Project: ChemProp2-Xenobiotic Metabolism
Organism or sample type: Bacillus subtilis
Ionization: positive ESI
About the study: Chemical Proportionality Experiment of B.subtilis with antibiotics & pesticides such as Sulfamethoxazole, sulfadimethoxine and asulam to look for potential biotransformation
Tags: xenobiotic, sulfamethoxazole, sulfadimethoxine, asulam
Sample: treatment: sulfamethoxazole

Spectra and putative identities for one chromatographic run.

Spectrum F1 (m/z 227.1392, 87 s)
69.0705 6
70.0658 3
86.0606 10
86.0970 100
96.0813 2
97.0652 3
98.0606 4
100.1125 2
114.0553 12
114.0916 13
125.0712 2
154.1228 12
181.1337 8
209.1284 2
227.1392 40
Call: Likely formula C11H18N2O3 ([M+H]+, ion C11H19N2O3+). Likely class: Carboxylic acids and derivatives. Confidence 0.83.
Structure candidates for C11H18N2O3 [M+H]+, most likely first: 0.15 cyclo(L-Leu-L-4-Hyp), CC(C)CC1NC(=O)C2CC(O)CN2C1=O | 0.11 CC(C)CC1NC(=O)C2C(O)CCN2C1=O | 0.06 CCC(C)C1NC(=O)C2CC(O)CN2C1=O | 0.04 CCC(C)C1NC(=O)C2C(O)CCN2C1=O | 0.03 CC(C)CC1N=C(O)C2CCC(O)N2C1=O | 0.61 none of these
Peak assignments: 69.0705 C5H9+ | 86.0606 C4H8NO+ | 86.0970 C5H12N+ | 114.0553 C5H8NO2+ | 114.0916 C6H12NO+ | 154.1228 C9H16NO+ | 181.1337 C10H17N2O+ | 227.1392 C11H19N2O3+ precursor

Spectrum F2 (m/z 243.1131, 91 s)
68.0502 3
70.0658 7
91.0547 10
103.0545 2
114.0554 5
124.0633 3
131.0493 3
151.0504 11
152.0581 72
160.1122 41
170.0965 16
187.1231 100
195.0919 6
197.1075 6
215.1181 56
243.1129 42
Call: Ion formula C14H15N2O2+; adduct and structure open. Confidence 1.00.
Peak assignments: 70.0658 C4H8N+ | 91.0547 C7H7+ | 114.0554 C5H8NO2+ | 151.0504 C7H7N2O2+ | 152.0581 C7H8N2O2+• | 160.1122 C11H14N+ | 170.0965 C12H12N+ | 187.1231 C12H15N2+ | 195.0919 C13H11N2+ | 197.1075 C13H13N2+ | 215.1181 C13H15N2O+ | 243.1129 C14H15N2O2+ precursor

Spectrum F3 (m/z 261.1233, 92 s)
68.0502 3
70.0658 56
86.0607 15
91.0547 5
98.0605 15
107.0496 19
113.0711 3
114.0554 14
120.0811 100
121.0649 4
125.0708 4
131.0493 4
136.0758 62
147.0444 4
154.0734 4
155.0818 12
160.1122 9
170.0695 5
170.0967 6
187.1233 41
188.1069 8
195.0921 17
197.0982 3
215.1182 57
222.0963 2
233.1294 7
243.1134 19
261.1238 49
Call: Likely formula C14H16N2O3 ([M+H]+, ion C14H17N2O3+). Likely class: Carboxylic acids and derivatives. Confidence 0.97.
Structure candidates for C14H16N2O3 [M+H]+, most likely first: 0.18 cyclo(-L-Phe-D-6-Hyp), O=C1C(Cc2ccccc2)N=C(O)C2(O)CCCN12 | 0.13 cyclo(Phe-4-Hyp), O=C1C(Cc2ccccc2)N=C(O)C2CC(O)CN12 | 0.13 cyclo(tyrosyl-prolyl), O=C1NC(Cc2ccc(O)cc2)C(=O)N2CCCC12 | 0.05 O=C1NC(Cc2ccccc2)C(=O)N2CCC(O)C12 | 0.04 3S-hydroxylcyclo(S-Pro-S-Phe), O=C1NC(Cc2ccccc2)C(=O)N2C(O)CCC12 | 0.47 none of these
Peak assignments: 70.0658 C4H8N+ | 86.0607 C4H8NO+ | 91.0547 C7H7+ | 98.0605 C5H8NO+ | 107.0496 C7H7O+ | 114.0554 C5H8NO2+ | 120.0811 C8H10N+ | 125.0708 C6H9N2O+ | 131.0493 C9H7O+ | 136.0758 C8H10NO+ | 155.0818 C7H11N2O2+ | 160.1122 C11H14N+ | 170.0967 C12H12N+ | 187.1233 C12H15N2+ | 188.1069 C12H14NO+ | 195.0921 C13H11N2+ | 215.1182 C13H15N2O+ | 233.1294 C13H17N2O2+ | 243.1134 C14H15N2O2+ | 261.1238 C14H17N2O3+ precursor

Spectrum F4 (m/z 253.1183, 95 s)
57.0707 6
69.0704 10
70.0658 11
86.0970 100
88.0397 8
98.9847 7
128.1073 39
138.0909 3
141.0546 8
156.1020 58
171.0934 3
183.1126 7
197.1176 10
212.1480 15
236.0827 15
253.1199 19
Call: Ion formula C12H17N2O4+; adduct and structure open. Likely class: Carboxylic acids and derivatives. Confidence 0.98.
Peak assignments: 57.0707 C4H9+ | 69.0704 C5H9+ | 70.0658 C4H8N+ | 86.0970 C5H12N+ | 88.0397 C3H6NO2+ | 128.1073 C7H14NO+ | 141.0546 C7H9O3+ | 156.1020 C8H14NO2+ | 183.1126 C9H15N2O2+ | 197.1176 C11H17O3+ | 253.1199 C12H17N2O4+ precursor

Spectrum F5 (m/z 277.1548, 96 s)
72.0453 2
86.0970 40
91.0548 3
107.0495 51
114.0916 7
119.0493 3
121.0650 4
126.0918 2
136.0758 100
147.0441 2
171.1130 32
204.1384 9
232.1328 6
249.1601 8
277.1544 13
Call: Level 2: Cyclo(Tyr-Leu) | C15H20N2O3 | [M+H]+ | CC(C)CC1NC(=O)C(Cc2ccc(O)cc2)NC1=O Regioisomers cannot be ruled out by MS2. Class: Organic acids and derivatives / Carboxylic acids and derivatives.
Peak assignments: 72.0453 C3H6NO+ | 86.0970 C5H12N+ | 91.0548 C7H7+ | 107.0495 C7H7O+ | 114.0916 C6H12NO+ | 119.0493 C8H7O+ | 121.0650 C8H9O+ | 126.0918 C7H12NO+ | 136.0758 C8H10NO+ | 147.0441 C9H7O2+ | 171.1130 C8H15N2O2+ | 204.1384 C13H18NO+ | 232.1328 C14H18NO2+ | 249.1601 C14H21N2O2+ | 277.1544 C15H21N2O3+ precursor

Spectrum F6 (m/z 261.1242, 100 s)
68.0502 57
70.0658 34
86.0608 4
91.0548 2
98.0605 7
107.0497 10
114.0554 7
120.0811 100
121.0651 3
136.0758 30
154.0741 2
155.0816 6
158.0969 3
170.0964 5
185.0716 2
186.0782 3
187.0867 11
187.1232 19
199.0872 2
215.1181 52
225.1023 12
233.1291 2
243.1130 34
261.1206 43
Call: Likely formula C14H16N2O3 ([M+H]+, ion C14H17N2O3+). Confidence 0.93.
Structure candidates for C14H16N2O3 [M+H]+, most likely first: 0.16 cyclo(-L-Phe-D-6-Hyp), O=C1C(Cc2ccccc2)N=C(O)C2(O)CCCN12 | 0.06 cyclo(Phe-4-Hyp), O=C1C(Cc2ccccc2)N=C(O)C2CC(O)CN12 | 0.05 O=C(O)C(Cc1ccccc1)NC(=O)C1CC=CN1 (in silico) | 0.05 3S-hydroxylcyclo(S-Pro-S-Phe), O=C1NC(Cc2ccccc2)C(=O)N2C(O)CCC12 | 0.68 none of these
Peak assignments: 68.0502 C4H6N+ | 70.0658 C4H8N+ | 98.0605 C5H8NO+ | 107.0497 C7H7O+ | 114.0554 C5H8NO2+ | 120.0811 C8H10N+ | 136.0758 C8H10NO+ | 155.0816 C7H11N2O2+ | 170.0964 C12H12N+ | 187.0867 C11H11N2O+ | 187.1232 C12H15N2+ | 215.1181 C13H15N2O+ | 225.1023 C14H13N2O+ | 243.1130 C14H15N2O2+

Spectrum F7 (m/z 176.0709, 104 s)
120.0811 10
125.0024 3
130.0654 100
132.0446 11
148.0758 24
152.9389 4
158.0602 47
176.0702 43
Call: Likely formula C10H9NO2 ([M+H]+, ion C10H10NO2+). Confidence 0.94.
Peak assignments: 120.0811 C8H10N+ | 130.0654 C9H8N+ | 132.0446 C8H6NO+ | 148.0758 C9H10NO+ | 158.0602 C10H8NO+ | 176.0702 C10H10NO2+ precursor

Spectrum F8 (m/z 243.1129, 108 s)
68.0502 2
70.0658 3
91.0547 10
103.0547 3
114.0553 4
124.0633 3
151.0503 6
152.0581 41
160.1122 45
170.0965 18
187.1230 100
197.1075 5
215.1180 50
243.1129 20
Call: Ion formula C14H15N2O2+; adduct and structure open. Confidence 1.00.
Peak assignments: 91.0547 C7H7+ | 114.0553 C5H8NO2+ | 151.0503 C7H7N2O2+ | 152.0581 C7H8N2O2+• | 160.1122 C11H14N+ | 170.0965 C12H12N+ | 187.1230 C12H15N2+ | 197.1075 C13H13N2+ | 215.1180 C13H15N2O+ | 243.1129 C14H15N2O2+ precursor

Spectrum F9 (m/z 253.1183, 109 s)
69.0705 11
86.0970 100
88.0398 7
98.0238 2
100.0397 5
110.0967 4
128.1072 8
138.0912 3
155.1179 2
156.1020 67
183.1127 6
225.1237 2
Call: Ion formula C12H17N2O4+; adduct and structure open. Likely class: Carboxylic acids and derivatives. Confidence 0.98.
Peak assignments: 69.0705 C5H9+ | 86.0970 C5H12N+ | 88.0398 C3H6NO2+ | 100.0397 C4H6NO2+ | 128.1072 C7H14NO+ | 156.1020 C8H14NO2+ | 183.1127 C9H15N2O2+

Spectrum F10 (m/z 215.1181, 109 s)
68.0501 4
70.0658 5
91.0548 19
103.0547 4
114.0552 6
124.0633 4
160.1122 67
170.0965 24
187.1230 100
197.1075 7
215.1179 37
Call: Ion formula C13H15N2O+; adduct and structure open. Confidence 0.97.
Peak assignments: 68.0501 C4H6N+ | 70.0658 C4H8N+ | 91.0548 C7H7+ | 160.1122 C11H14N+ | 170.0965 C12H12N+ | 187.1230 C12H15N2+ | 197.1075 C13H13N2+ | 215.1179 C13H15N2O+ precursor

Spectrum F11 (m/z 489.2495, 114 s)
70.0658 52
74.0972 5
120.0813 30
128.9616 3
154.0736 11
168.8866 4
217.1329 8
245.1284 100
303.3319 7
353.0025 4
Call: Ion formula C28H33N4O4+; adduct and structure open. Likely class: Carboxylic acids and derivatives. Confidence 1.00.
Peak assignments: 70.0658 C4H8N+ | 74.0972 C4H12N+ | 120.0813 C8H10N+ | 154.0736 C7H10N2O2+• | 245.1284 C14H17N2O2+

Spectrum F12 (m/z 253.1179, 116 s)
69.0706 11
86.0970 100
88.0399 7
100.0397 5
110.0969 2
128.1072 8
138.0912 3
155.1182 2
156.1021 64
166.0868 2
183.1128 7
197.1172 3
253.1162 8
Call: Ion formula C12H17N2O4+; adduct and structure open. Likely class: Carboxylic acids and derivatives. Confidence 0.98.
Peak assignments: 69.0706 C5H9+ | 86.0970 C5H12N+ | 88.0399 C3H6NO2+ | 100.0397 C4H6NO2+ | 128.1072 C7H14NO+ | 156.1021 C8H14NO2+ | 183.1128 C9H15N2O2+ | 253.1162 C12H17N2O4+ precursor

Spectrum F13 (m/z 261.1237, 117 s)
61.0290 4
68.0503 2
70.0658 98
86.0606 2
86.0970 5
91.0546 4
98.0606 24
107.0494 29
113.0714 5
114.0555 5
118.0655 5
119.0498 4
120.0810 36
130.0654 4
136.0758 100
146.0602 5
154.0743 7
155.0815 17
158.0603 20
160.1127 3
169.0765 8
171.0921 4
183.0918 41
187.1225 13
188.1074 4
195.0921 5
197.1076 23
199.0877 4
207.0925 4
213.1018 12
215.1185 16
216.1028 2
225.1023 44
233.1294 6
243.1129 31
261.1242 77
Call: [M+H]+ of C14H16N2O3: cyclo(tyrosyl-prolyl), O=C1NC(Cc2ccc(O)cc2)C(=O)N2CCCC12, or an isomer much like it. Confidence 0.91.
Structure candidates for C14H16N2O3 [M+H]+, most likely first: 0.26 cyclo(tyrosyl-prolyl), O=C1NC(Cc2ccc(O)cc2)C(=O)N2CCCC12 | 0.04 cyclo(-L-Phe-D-6-Hyp), O=C1C(Cc2ccccc2)N=C(O)C2(O)CCCN12 | 0.70 none of these
Peak assignments: 70.0658 C4H8N+ | 86.0970 C5H12N+ | 91.0546 C7H7+ | 98.0606 C5H8NO+ | 107.0494 C7H7O+ | 113.0714 C5H9N2O+ | 114.0555 C5H8NO2+ | 118.0655 C8H8N+ | 120.0810 C8H10N+ | 136.0758 C8H10NO+ | 146.0602 C9H8NO+ | 155.0815 C7H11N2O2+ | 158.0603 C10H8NO+ | 169.0765 C11H9N2+ | 183.0918 C12H11N2+ | 187.1225 C12H15N2+ | 188.1074 C12H14NO+ | 195.0921 C13H11N2+ | 197.1076 C13H13N2+ | 199.0877 C12H11N2O+ | 207.0925 C14H11N2+ | 213.1018 C13H13N2O+ | 215.1185 C13H15N2O+ | 225.1023 C14H13N2O+ | 233.1294 C13H17N2O2+ | 243.1129 C14H15N2O2+ | 261.1242 C14H17N2O3+ precursor

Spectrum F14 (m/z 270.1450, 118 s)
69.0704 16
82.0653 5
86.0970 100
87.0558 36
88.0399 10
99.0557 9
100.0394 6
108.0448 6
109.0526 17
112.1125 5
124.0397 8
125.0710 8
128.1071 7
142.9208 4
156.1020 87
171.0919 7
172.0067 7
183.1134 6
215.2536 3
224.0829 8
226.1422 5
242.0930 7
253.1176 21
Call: Ion formula C12H20N3O4+; adduct and structure open. Likely class: Carboxylic acids and derivatives. Confidence 0.95.
Peak assignments: 69.0704 C5H9+ | 82.0653 C5H8N+ | 86.0970 C5H12N+ | 87.0558 C3H7N2O+ | 88.0399 C3H6NO2+ | 99.0557 C4H7N2O+ | 100.0394 C4H6NO2+ | 108.0448 C6H6NO+ | 109.0526 C6H7NO+• | 112.1125 C7H14N+ | 124.0397 C6H6NO2+ | 125.0710 C6H9N2O+ | 128.1071 C7H14NO+ | 156.1020 C8H14NO2+ | 171.0919 C11H11N2+ | 183.1134 C9H15N2O2+

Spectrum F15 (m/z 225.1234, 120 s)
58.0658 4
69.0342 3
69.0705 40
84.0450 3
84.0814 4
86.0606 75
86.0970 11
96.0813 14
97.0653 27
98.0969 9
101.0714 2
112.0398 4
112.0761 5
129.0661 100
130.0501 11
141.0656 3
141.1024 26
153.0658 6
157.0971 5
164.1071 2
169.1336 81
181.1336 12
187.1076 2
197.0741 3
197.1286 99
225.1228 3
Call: Ion formula C11H17N2O3+; adduct and structure open. Confidence 1.00.
Peak assignments: 58.0658 C3H8N+ | 69.0705 C5H9+ | 86.0606 C4H8NO+ | 86.0970 C5H12N+ | 96.0813 C6H10N+ | 97.0653 C6H9O+ | 98.0969 C6H12N+ | 112.0761 C6H10NO+ | 129.0661 C5H9N2O2+ | 130.0501 C5H8NO3+ | 141.1024 C7H13N2O+ | 153.0658 C7H9N2O2+ | 157.0971 C7H13N2O2+ | 169.1336 C9H17N2O+ | 181.1336 C10H17N2O+ | 197.1286 C10H17N2O2+ | 225.1228 C11H17N2O3+ precursor

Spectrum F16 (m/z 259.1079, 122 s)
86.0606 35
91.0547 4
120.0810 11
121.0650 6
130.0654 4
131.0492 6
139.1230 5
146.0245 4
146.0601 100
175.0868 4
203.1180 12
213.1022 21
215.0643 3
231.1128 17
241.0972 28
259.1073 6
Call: Ion formula C14H15N2O3+; adduct and structure open. Confidence 1.00.
Peak assignments: 86.0606 C4H8NO+ | 120.0810 C8H10N+ | 121.0650 C8H9O+ | 131.0492 C9H7O+ | 146.0601 C9H8NO+ | 203.1180 C12H15N2O+ | 213.1022 C13H13N2O+ | 231.1128 C13H15N2O2+ | 241.0972 C14H13N2O2+ | 259.1073 C14H15N2O3+ precursor

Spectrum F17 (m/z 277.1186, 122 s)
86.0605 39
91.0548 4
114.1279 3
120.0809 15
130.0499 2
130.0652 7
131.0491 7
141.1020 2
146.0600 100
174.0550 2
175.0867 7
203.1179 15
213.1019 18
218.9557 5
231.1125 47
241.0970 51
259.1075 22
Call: Likely formula C14H16N2O4 ([M+H]+, ion C14H17N2O4+). Confidence 0.96.
Structure candidates for C14H16N2O4 [M+H]+, most likely first: 0.12 O=C(O)CCCN1C(=O)NC(Cc2ccccc2)C1=O (in silico) | 0.88 none of these
Peak assignments: 86.0605 C4H8NO+ | 120.0809 C8H10N+ | 130.0652 C9H8N+ | 131.0491 C9H7O+ | 146.0600 C9H8NO+ | 175.0867 C10H11N2O+ | 203.1179 C12H15N2O+ | 213.1019 C13H13N2O+ | 231.1125 C13H15N2O2+ | 241.0970 C14H13N2O2+ | 259.1075 C14H15N2O3+

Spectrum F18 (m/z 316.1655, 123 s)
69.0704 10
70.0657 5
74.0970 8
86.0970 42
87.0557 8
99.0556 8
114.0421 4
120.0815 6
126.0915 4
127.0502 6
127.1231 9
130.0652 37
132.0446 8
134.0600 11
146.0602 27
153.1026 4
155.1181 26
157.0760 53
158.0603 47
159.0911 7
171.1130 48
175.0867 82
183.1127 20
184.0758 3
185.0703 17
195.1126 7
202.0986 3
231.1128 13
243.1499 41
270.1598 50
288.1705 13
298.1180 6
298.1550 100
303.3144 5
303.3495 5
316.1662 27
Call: Level 2: C17H21N3O3 | [M+H]+ | CC(C)CC1NC(=O)C2CC3(O)c4ccccc4NC3N2C1=O No standard was run, so an isomer is possible. Belongs to Organoheterocyclic compounds > Indoles and derivatives.
Peak assignments: 86.0970 C5H12N+ | 120.0815 C8H10N+ | 126.0915 C7H12NO+ | 127.1231 C7H15N2+ | 130.0652 C9H8N+ | 132.0446 C8H6NO+ | 134.0600 C8H8NO+ | 146.0602 C9H8NO+ | 155.1181 C8H15N2O+ | 157.0760 C10H9N2+ | 158.0603 C10H8NO+ | 159.0911 C10H11N2+ | 171.1130 C8H15N2O2+ | 175.0867 C10H11N2O+ | 183.1127 C9H15N2O2+ | 195.1126 C10H15N2O2+ | 243.1499 C15H19N2O+ | 270.1598 C16H20N3O+ | 288.1705 C16H22N3O2+ | 298.1550 C17H20N3O2+ | 316.1662 C17H22N3O3+ precursor
